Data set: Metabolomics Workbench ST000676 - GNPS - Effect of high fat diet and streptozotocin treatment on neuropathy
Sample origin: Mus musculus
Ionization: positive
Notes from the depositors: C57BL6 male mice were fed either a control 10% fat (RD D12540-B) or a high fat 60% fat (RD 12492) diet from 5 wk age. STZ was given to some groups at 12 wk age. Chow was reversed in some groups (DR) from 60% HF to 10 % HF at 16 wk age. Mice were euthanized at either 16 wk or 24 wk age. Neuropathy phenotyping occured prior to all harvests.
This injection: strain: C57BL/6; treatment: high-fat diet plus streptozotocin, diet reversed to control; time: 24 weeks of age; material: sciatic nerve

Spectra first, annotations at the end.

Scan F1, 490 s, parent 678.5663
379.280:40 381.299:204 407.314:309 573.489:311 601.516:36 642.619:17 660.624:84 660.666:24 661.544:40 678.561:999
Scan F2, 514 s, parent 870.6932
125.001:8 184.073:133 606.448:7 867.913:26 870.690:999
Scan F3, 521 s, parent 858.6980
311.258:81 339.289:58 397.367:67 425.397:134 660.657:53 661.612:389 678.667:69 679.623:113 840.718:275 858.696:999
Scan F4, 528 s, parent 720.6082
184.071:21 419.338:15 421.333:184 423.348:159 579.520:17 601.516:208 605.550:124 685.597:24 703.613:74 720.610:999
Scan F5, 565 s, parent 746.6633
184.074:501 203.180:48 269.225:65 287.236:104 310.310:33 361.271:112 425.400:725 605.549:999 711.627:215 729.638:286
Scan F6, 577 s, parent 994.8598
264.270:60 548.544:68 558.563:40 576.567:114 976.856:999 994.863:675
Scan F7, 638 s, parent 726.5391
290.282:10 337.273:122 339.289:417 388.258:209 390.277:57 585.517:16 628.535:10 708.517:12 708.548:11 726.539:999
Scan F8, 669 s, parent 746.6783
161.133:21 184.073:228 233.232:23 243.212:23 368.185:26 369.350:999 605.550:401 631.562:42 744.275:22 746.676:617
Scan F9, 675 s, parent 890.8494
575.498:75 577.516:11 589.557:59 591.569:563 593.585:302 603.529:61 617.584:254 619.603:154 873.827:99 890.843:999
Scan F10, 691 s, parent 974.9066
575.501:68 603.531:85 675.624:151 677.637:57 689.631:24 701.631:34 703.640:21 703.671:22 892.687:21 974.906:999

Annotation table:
F1 (678.5663): Level 3: TG 38:3 | C41H72O6 | [M+NH4]+.
F2 (870.6932): Likely formula C50H96NO8P ([M+H]+, ion C50H97NO8P+). Likely class: Glycerophospholipids.
F3 (858.6980): [M+NH4]+ of MGDG 40:1, C49H92O10 (rule-based lipid annotation).
F4 (720.6082): Composition C44H82NO6+; not identified further. Likely class: Glycerolipids. (p = 0.99)
F5 (746.6633): DG 20:4_24:0, C47H84O5, [M+NH4]+; diacylglycerol by its class-specific fragments.
F6 (994.8598): Likely formula C60H115NO9 ([M+H]+, ion C60H116NO9+).
Structure candidates for C60H115NO9 [M+H]+, most likely first: CCCCCCCCCCCCCC=CC(O)C(COC1OC(CO)C(O)C(O)C1OC(=O)CCCCCCCCCCCCCCC)NC(=O)CCCCCCCCCCCCCCCCCCC (in silico): 0.17; CCCCCCCCCCCCCC=CC(O)C(COC1OC(COC(=O)CCCCCCCCCCCCCCC)C(O)C(O)C1O)NC(=O)CCCCCCCCCCCCCCCCCCC (in silico): 0.04; something else: 0.79
F7 (726.5391): Composition C41H77NO7P+; not identified further. Likely class: Glycerophospholipids.
F8 (746.6783): Composition C51H88NO2+; not identified further. Likely class: Steroids and steroid derivatives. (p = 1.00)
F9 (890.8494): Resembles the [M+NH4]+ spectrum of TG 56:2 (m/z 932.8641); the precursor differs by -C2H2O. 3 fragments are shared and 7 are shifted. Ion C57H112NO5+, neutral C57H108O5. The link is tentative.
F10 (974.9066): Composition C62H120NO6+; not identified further. Likely class: Glycerolipids.
